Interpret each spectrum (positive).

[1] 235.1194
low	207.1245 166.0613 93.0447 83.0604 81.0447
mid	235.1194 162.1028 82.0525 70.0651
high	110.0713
Assigned ions: 110.0713 C5H8N3+, 70.0651 C4H8N+. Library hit: Cyclo(his-pro); C11H14N4O2; [M+H]+; C1CC2C(=O)NC(Cc3cnc[nH]3)C(=O)N2C1. Compound class: Organic acids and derivatives / Carboxylic acids and derivatives. Elutes at 0.9 min.

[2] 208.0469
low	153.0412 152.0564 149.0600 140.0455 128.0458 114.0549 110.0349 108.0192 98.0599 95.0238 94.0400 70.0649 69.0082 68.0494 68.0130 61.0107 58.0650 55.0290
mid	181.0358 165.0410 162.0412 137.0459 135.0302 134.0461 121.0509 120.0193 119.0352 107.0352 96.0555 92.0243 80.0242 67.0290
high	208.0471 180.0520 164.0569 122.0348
C7H6N5O3+; most likely C7H5N5O3 as [M+H]+. No structure assigned. Confidence 1.00. Elutes at 0.9 min.
Possible structures for C7H5N5O3 [M+H]+ (probability): Pterin-6-carboxylic acid, N=c1nc(O)c2nc(C(=O)O)cnc2[nH]1 (0.23); something else (0.77)

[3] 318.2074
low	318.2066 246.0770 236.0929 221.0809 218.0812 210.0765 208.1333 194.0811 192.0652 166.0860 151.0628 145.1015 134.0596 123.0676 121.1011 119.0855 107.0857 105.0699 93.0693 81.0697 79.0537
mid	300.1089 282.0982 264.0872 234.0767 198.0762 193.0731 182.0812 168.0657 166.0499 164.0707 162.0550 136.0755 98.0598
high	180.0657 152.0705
Fragments: 180.0657 C9H10NO3+, 166.0499 C8H8NO3+, 152.0705 C8H10NO2+. Composition C19H28NO3+; not identified further. Confidence 0.94. Elutes at 1.0 min.

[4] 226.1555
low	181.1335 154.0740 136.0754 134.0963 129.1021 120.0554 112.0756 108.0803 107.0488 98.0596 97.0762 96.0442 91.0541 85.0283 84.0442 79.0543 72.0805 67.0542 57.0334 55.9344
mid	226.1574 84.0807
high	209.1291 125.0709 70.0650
Main product ions: 125.0709 C6H9N2O+, 70.0650 C4H8N+. C11H20N3O2+; most likely C11H19N3O2 as [M+H]+. No structure assigned. Class: Carboxylic acids and derivatives. Confidence 0.81. Elutes at 1.1 min.
Possible structures for C11H19N3O2 [M+H]+ (probability): NCCCCC1NC(=O)C2CCCN2C1=O (0.30); something else (0.70)

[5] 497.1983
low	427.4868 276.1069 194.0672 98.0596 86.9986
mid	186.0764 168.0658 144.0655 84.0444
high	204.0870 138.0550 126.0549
Diagnostic: 204.0870 HexNAc oxonium. Level 2: (NAG)(NAM)-None | C19H32N2O13 | [M+H]+ | CC(OC1C(NC(C)=O)C(O)OC(CO)C1OC1OC(CO)C(O)C(O)C1NC(C)=O)C(=O)O. (Organooxygen compounds). Elutes at 1.2 min.

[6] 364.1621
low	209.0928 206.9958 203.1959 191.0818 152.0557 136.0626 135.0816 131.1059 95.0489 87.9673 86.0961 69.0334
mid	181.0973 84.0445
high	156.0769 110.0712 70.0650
Fragments: 156.0769 C6H10N3O2+, 70.0650 C4H8N+. C16H22N5O5+; most likely C16H21N5O5 as [M+H]+. No structure assigned. Class: Polypeptides. Confidence 0.90. Elutes at 1.2 min.
Possible structures (probability): O=C1CCC(C(=O)N2CCCC2C(=O)NC(Cc2cnc[nH]2)C(=O)O)N1 as [M+H]+ (in silico) (0.17); NC(CCC(=O)O)C(=O)N1CCCC1C(=O)NC(Cc1cnc[nH]1)C(=O)O as [M+H-H2O]+ (0.08); O=C1CCC(C(=O)NC(CC2C=NC=N2)C(=O)N2CCCC2C(=O)O)N1 as [M+H]+ (0.03); something else (0.72)

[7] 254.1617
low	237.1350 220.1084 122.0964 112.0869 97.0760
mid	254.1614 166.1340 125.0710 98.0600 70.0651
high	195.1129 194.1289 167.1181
Main product ions: 195.1129 C10H15N2O2+, 194.1289 C10H16N3O+, 167.1181 C9H15N2O+, 125.0710 C6H9N2O+, 98.0600 C5H8NO+, 70.0651 C4H8N+. Composition C11H20N5O2+; not identified further. Class: Carboxylic acids and derivatives. Confidence 1.00. Elutes at 1.2 min.

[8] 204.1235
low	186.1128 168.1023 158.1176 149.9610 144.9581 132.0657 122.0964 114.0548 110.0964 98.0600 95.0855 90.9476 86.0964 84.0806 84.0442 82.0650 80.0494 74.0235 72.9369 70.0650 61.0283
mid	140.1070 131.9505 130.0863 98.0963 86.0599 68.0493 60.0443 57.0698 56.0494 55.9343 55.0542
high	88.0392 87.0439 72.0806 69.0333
Main product ions: 72.0806 C4H10N+, 69.0333 C4H5O+. Composition C9H18NO4+; not identified further. Confidence 1.00. Elutes at 1.3 min.

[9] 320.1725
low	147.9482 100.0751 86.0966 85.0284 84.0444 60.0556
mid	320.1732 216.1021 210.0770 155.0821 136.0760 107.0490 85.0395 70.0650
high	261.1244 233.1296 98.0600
Main product ions: 261.1244 C14H17N2O3+, 98.0600 C5H8NO+. C15H22N5O3+; most likely C15H21N5O3 as [M+H]+. No structure assigned. Confidence 0.96. Elutes at 1.3 min.
Possible structures for C15H21N5O3 [M+H]+ (probability): N=C(N)NCCCC1NC(=O)C(Cc2ccc(O)cc2)NC1=O (0.50); something else (0.50)

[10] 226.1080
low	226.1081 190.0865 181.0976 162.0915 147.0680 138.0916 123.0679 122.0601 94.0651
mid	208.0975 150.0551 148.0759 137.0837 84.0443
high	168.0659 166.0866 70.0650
Peaks explained: 168.0659 C8H10NO3+, 166.0866 C9H12NO2+, 150.0551 C8H8NO2+, 70.0650 C4H8N+. C11H16NO4+; most likely C11H15NO4 as [M+H]+. No structure assigned. Class: Pyridines and derivatives. Confidence 0.98. Elutes at 1.4 min.
Possible structures for C11H15NO4 [M+H]+ (probability): CCC1OCc2c(CO)cnc(CO)c2O1 (0.17); CC(=O)CC(O)c1c(CO)cnc(C)c1O (in silico) (0.11); CC1(C)OCc2c(CO)cnc(CO)c2O1 (0.03); something else (0.69)

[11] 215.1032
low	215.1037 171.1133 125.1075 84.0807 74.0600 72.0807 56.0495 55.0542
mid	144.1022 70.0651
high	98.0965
Main product ions: 171.1133 C8H15N2O2+, 144.1022 C7H14NO2+, 98.0965 C6H12N+, 72.0807 C4H10N+, 70.0651 C4H8N+, 56.0495 C3H6N+. Tentative composition C9H15N2O4+. Confidence 0.70. Elutes at 1.4 min.

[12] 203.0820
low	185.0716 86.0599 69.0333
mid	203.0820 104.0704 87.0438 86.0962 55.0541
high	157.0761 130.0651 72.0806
Main product ions: 157.0761 C10H9N2+, 130.0651 C9H8N+, 87.0438 C4H7O2+, 55.0541 C4H7+. Composition C11H11N2O2+; not identified further. Confidence 1.00. Elutes at 1.4 min.

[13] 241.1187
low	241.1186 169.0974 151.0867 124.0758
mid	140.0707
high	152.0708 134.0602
Peaks explained: 152.0708 C8H10NO2+, 151.0867 C8H11N2O+, 140.0707 C7H10NO2+, 134.0602 C8H8NO+. C11H17N2O4+; most likely C11H16N2O4 as [M+H]+. No structure assigned. Class: Pyridines and derivatives. Confidence 0.97. Elutes at 1.4 min.
Possible structures for C11H16N2O4 [M+H]+ (probability): Cc1ncc(CO)c(CNC(C)C(=O)O)c1O (0.42); Cc1ncc(CO)c(CNC(=O)C(C)O)c1O (in silico) (0.04); something else (0.54)

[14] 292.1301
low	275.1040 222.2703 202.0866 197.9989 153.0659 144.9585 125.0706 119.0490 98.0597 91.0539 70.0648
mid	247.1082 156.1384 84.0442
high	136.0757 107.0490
Assigned ions: 136.0757 C8H10NO+, 107.0490 C7H7O+. Composition C14H18N3O4+; not identified further. Class: Carboxylic acids and derivatives. Confidence 1.00. Elutes at 1.5 min.
Possible structures for C14H17N3O4 [M+H]+ (probability): NC(=O)CCC1NC(=O)C(Cc2ccc(O)cc2)NC1=O (in silico) (0.12); something else (0.88)

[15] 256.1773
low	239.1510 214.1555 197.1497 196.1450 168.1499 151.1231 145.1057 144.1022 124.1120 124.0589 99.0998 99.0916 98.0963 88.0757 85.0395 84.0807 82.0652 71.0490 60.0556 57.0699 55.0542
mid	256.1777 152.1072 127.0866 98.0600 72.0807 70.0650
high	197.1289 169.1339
Fragments: 197.1289 C10H17N2O2+, 169.1339 C9H17N2O+, 98.0600 C5H8NO+, 72.0807 C4H10N+. C11H22N5O2+; most likely C11H21N5O2 as [M+H]+. No structure assigned. Class: Carboxylic acids and derivatives. Confidence 0.98. Elutes at 1.6 min.
Possible structures for C11H21N5O2 [M+H]+ (probability): CC(C)C1NC(=O)C(CCCNC(=N)N)NC1=O (in silico) (0.20); something else (0.80)

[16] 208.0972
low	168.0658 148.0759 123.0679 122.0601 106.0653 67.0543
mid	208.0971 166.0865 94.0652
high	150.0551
Fragments: 166.0865 C9H12NO2+, 150.0551 C8H8NO2+, 122.0601 C7H8NO+, 106.0653 C7H8N+, 94.0652 C6H8N+. Composition C11H14NO3+; not identified further. Possibly formed in the source. Confidence 1.00. Elutes at 1.6 min.

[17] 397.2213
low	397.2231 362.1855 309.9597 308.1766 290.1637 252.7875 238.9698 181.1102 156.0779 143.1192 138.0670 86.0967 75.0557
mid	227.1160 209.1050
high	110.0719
Fragment formulas: 138.0670 C6H8N3O+, 110.0719 C5H8N3+, 86.0967 C5H12N+. C17H29N6O5+; most likely C17H28N6O5 as [M+H]+. No structure assigned. Class: Polypeptides. Confidence 1.00. Elutes at 1.7 min.
Possible structures for C17H28N6O5 [M+H]+ (probability): CC(C)CC(NC(=O)CN)C(=O)NC(Cc1cnc[nH]1)C(=O)NC(C)C(=O)O (in silico) (0.12); CCC(C)C(NC(=O)CN)C(=O)NC(Cc1cnc[nH]1)C(=O)NC(C)C(=O)O (in silico) (0.10); something else (0.78)

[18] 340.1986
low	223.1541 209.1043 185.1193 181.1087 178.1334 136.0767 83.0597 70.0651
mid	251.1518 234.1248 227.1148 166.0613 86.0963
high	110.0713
Main product ions: 166.0613 C7H8N3O2+, 110.0713 C5H8N3+, 86.0963 C5H12N+. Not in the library, but it fragments like Histidinyl-Isoleucine (CCC(C)C(NC(=O)C(N)Cc1cnc[nH]1)C(=O)O) offset by +71.0371 = +C3H5NO. So [M+H]+ of C15H25N5O4. Suggests an alanine-size residue added. Treat the relationship as a lead only. Elutes at 1.7 min.

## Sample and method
Species: Burkholderia
Acquired on: Orbitrap ID-X
Method: Orbitrap ID-X LC-MS/MS
Extract: butanol
Medium: M20
Dataset: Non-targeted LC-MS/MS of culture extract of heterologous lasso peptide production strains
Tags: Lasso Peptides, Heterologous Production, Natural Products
